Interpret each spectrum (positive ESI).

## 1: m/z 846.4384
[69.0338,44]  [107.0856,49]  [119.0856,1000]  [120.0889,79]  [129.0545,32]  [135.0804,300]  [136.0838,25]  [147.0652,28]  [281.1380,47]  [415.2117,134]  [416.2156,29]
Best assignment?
Unassigned. Retention 292 s.

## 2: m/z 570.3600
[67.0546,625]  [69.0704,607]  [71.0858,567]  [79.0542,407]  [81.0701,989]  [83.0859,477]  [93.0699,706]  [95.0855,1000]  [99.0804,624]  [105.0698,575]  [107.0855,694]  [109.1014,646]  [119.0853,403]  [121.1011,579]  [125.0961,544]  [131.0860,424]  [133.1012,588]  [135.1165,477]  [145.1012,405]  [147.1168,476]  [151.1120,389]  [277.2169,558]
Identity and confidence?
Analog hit: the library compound | C=C(C)C(O)CCC(C)(O)C1(O)CCC2(C)C1C(OC(C)=O)CC1C3(C)CCC(OC(=O)CC(=O)O)C(C)(C)C3CCC12C | [M+NH4]+ | delta -68.0626 | -C5H8. Likely C30H48O9, observed as [M+NH4]+. The scaffold is a hypothesis. Retention 301 s.
Annotated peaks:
  147.1168 C11H15+
  145.1012 C11H13+
  135.1165 C10H15+
  131.0860 C10H11+
  125.0961 C8H13O+
  119.0853 C9H11+
  109.1014 C8H13+
  107.0855 C8H11+
  105.0698 C8H9+
  95.0855 C7H11+
  93.0699 C7H9+
  83.0859 C6H11+
  81.0701 C6H9+
  79.0542 C6H7+
  69.0704 C5H9+
  67.0546 C5H7+

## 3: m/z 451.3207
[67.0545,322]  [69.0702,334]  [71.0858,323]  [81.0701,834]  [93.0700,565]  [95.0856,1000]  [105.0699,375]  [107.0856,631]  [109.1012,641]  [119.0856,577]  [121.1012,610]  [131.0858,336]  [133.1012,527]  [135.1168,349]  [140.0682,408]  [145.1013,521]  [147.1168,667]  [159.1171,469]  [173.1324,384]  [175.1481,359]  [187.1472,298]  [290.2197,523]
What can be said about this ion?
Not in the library, but it fragments like a known compound (CC1(C(=O)O)CCC2(C)CCC3(C)C(=C2C1)CC(=O)C1C2(C)CCC(=O)C(C)(C)C2CCC13C) offset by -18.0106 = -H2O. Ion formula C30H43O3+. The link is tentative. Retention 303 s.
Annotated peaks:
  187.1472 C14H19+
  175.1481 C13H19+
  173.1324 C13H17+
  159.1171 C12H15+
  147.1168 C11H15+
  145.1013 C11H13+
  135.1168 C10H15+
  131.0858 C10H11+
  119.0856 C9H11+
  109.1012 C8H13+
  107.0856 C8H11+
  105.0699 C8H9+
  95.0856 C7H11+
  93.0700 C7H9+
  81.0701 C6H9+
  69.0702 C5H9+
  67.0545 C5H7+

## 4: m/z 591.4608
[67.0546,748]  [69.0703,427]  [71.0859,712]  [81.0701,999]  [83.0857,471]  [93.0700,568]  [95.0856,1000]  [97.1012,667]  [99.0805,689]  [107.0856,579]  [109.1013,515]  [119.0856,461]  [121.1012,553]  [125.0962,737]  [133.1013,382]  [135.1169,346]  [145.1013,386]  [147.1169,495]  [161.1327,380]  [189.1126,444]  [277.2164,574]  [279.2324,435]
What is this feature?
Tentative composition C36H63O6+. Estimated probability 0.53. Retention 310 s.
Ranked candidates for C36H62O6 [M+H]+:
  CCCCCC1OC1CC=CCCCCCCC(C(=O)O)C(CCCCCCC=CCC1OC1CCCCC)C(=O)O, p=0.08
  CCCCC=CCCC=CCCCCCCCC(=O)OOOOC(=O)CCCCCCCC=CCCC=CCCCC, p=0.03
  something else, p=0.89
Annotated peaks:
  279.2324 C18H31O2+
  277.2164 C18H29O2+
  189.1126 C9H17O4+
  161.1327 C12H17+
  147.1169 C11H15+
  145.1013 C11H13+
  135.1169 C10H15+
  125.0962 C8H13O+
  119.0856 C9H11+
  109.1013 C8H13+
  107.0856 C8H11+
  99.0805 C6H11O+
  97.1012 C7H13+
  95.0856 C7H11+
  93.0700 C7H9+
  83.0857 C6H11+
  81.0701 C6H9+
  71.0859 C5H11+
  69.0703 C5H9+
  67.0546 C5H7+

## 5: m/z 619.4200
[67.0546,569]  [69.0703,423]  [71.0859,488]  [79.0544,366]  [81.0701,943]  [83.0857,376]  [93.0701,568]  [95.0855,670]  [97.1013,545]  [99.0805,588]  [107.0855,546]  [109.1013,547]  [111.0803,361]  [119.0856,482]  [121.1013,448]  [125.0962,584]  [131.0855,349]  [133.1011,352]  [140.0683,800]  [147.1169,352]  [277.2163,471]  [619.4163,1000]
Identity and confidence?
Ion formula C36H59O8+; adduct and structure open. Estimated probability 0.92. Retention 314 s.
Annotated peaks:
  619.4163 precursor
  277.2163 C18H29O2+
  147.1169 C11H15+
  131.0855 C10H11+
  125.0962 C8H13O+
  119.0856 C9H11+
  111.0803 C7H11O+
  109.1013 C8H13+
  107.0855 C8H11+
  99.0805 C6H11O+
  97.1013 C7H13+
  95.0855 C7H11+
  93.0701 C7H9+
  83.0857 C6H11+
  81.0701 C6H9+
  79.0544 C6H7+
  71.0859 C5H11+
  69.0703 C5H9+
  67.0546 C5H7+

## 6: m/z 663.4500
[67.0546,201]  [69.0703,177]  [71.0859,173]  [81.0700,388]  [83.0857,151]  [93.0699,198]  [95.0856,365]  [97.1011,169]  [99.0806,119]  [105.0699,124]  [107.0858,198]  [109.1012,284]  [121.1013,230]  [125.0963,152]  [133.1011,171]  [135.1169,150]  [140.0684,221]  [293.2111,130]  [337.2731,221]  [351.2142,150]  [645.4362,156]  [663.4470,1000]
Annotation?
Formula only (level 4): C38H62O9, [M+H]+. Retention 317 s.
Annotated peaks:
  663.4470 precursor
  645.4362 C38H61O8+
  351.2142 C20H31O5+
  337.2731 C21H37O3+
  293.2111 C18H29O3+
  135.1169 C10H15+
  125.0963 C8H13O+
  109.1012 C8H13+
  107.0858 C8H11+
  105.0699 C8H9+
  99.0806 C6H11O+
  97.1011 C7H13+
  95.0856 C7H11+
  93.0699 C7H9+
  83.0857 C6H11+
  81.0700 C6H9+
  71.0859 C5H11+
  69.0703 C5H9+
  67.0546 C5H7+

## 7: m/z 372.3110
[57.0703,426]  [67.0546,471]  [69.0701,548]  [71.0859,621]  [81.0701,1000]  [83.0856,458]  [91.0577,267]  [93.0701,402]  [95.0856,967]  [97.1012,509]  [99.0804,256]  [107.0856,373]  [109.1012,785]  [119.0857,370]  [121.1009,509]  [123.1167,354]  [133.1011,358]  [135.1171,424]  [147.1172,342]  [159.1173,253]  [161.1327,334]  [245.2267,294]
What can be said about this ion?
Likely formula C21H38O4 ([M+NH4]+, ion C21H42NO4+). Likely class: Fatty Acyls. Estimated probability 0.88. Retention 320 s.
Annotated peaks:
  245.2267 C18H29+
  161.1327 C12H17+
  159.1173 C12H15+
  147.1172 C11H15+
  135.1171 C10H15+
  123.1167 C9H15+
  119.0857 C9H11+
  109.1012 C8H13+
  107.0856 C8H11+
  99.0804 C6H11O+
  97.1012 C7H13+
  95.0856 C7H11+
  93.0701 C7H9+
  83.0856 C6H11+
  81.0701 C6H9+
  71.0859 C5H11+
  69.0701 C5H9+
  67.0546 C5H7+
  57.0703 C4H9+

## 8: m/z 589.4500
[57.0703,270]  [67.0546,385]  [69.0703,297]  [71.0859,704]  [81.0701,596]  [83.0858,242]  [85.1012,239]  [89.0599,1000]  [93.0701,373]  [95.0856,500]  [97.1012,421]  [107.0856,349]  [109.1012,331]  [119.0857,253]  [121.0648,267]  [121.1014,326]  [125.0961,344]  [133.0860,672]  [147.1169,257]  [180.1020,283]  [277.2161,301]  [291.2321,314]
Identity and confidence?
Ion formula C36H61O6+; adduct and structure open. Estimated probability 1.00. Retention 323 s.
Annotated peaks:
  291.2321 C19H31O2+
  277.2161 C18H29O2+
  147.1169 C11H15+
  125.0961 C8H13O+
  121.0648 C8H9O+
  119.0857 C9H11+
  109.1012 C8H13+
  107.0856 C8H11+
  97.1012 C7H13+
  95.0856 C7H11+
  93.0701 C7H9+
  85.1012 C6H13+
  83.0858 C6H11+
  81.0701 C6H9+
  71.0859 C5H11+
  69.0703 C5H9+
  67.0546 C5H7+
  57.0703 C4H9+

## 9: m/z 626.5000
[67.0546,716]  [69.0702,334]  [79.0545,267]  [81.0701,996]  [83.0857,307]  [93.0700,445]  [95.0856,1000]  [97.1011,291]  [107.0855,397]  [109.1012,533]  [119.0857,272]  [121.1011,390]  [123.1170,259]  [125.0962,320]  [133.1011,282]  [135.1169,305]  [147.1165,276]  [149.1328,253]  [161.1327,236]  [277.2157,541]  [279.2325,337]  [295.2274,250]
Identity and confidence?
Likely formula C36H64O7 ([M+NH4]+, ion C36H68NO7+). Likely class: Fatty Acyls. Estimated probability 0.93. Retention 332 s.
Annotated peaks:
  295.2274 C18H31O3+
  279.2325 C18H31O2+
  277.2157 C18H29O2+
  161.1327 C12H17+
  149.1328 C11H17+
  147.1165 C11H15+
  135.1169 C10H15+
  125.0962 C8H13O+
  123.1170 C9H15+
  119.0857 C9H11+
  109.1012 C8H13+
  107.0855 C8H11+
  97.1011 C7H13+
  95.0856 C7H11+
  93.0700 C7H9+
  83.0857 C6H11+
  81.0701 C6H9+
  79.0545 C6H7+
  69.0702 C5H9+
  67.0546 C5H7+

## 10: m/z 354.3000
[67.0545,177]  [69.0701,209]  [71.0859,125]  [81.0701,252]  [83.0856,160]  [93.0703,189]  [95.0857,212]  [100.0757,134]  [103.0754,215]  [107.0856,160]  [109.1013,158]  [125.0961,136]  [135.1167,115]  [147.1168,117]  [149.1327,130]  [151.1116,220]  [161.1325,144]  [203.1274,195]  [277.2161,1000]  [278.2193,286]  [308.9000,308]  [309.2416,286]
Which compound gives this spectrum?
Ion formula C21H40NO3+; adduct and structure open. Estimated probability 0.92. Retention 334 s.
Annotated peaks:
  309.2416 C19H33O3+
  277.2161 C18H29O2+
  161.1325 C12H17+
  151.1116 C10H15O+
  149.1327 C11H17+
  147.1168 C11H15+
  135.1167 C10H15+
  125.0961 C8H13O+
  109.1013 C8H13+
  107.0856 C8H11+
  103.0754 C5H11O2+
  100.0757 C5H10NO+
  95.0857 C7H11+
  93.0703 C7H9+
  83.0856 C6H11+
  81.0701 C6H9+
  71.0859 C5H11+
  69.0701 C5H9+
  67.0545 C5H7+

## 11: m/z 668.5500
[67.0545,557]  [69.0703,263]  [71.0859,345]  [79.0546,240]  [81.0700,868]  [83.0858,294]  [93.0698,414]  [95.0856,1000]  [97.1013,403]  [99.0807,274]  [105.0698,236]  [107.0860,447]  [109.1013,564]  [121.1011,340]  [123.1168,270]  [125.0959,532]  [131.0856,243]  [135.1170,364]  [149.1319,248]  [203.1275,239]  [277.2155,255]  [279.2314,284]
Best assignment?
Likely formula C39H70O7 ([M+NH4]+, ion C39H74NO7+). Estimated probability 0.91. Retention 343 s.
Annotated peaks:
  279.2314 C18H31O2+
  277.2155 C18H29O2+
  203.1275 C10H19O4+
  149.1319 C11H17+
  135.1170 C10H15+
  131.0856 C10H11+
  125.0959 C8H13O+
  123.1168 C9H15+
  109.1013 C8H13+
  107.0860 C8H11+
  105.0698 C8H9+
  99.0807 C6H11O+
  97.1013 C7H13+
  95.0856 C7H11+
  93.0698 C7H9+
  83.0858 C6H11+
  81.0700 C6H9+
  79.0546 C6H7+
  71.0859 C5H11+
  69.0703 C5H9+
  67.0545 C5H7+

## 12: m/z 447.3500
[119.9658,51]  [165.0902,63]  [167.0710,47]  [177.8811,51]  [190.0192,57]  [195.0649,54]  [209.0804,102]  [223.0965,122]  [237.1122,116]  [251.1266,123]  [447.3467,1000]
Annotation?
Ion formula C28H47O4+; adduct and structure open. Estimated probability 0.93. Retention 350 s.
Annotated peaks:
  447.3467 precursor
  251.1266 C14H19O4+
  237.1122 C13H17O4+
  223.0965 C12H15O4+
  209.0804 C11H13O4+
  195.0649 C10H11O4+
  167.0710 C9H11O3+
  165.0902 C10H13O2+

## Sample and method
Species: Mus musculus
Mass spectrometer: Q Exactive
Preparation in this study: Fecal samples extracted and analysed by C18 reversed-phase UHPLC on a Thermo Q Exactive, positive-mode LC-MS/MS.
Medium: regular chow diet
Latitude and longitude as deposited: 42.06 N, 87.67 W
Time: before sleep disruption
Material: feces
Strain: C57BL/6N
Treatment: control (no sleep disruption)
Method: C18 RP UHPLC, Q Exactive, positive mode
Study: ONR MouseStudy
Keywords: Sleep Disruption
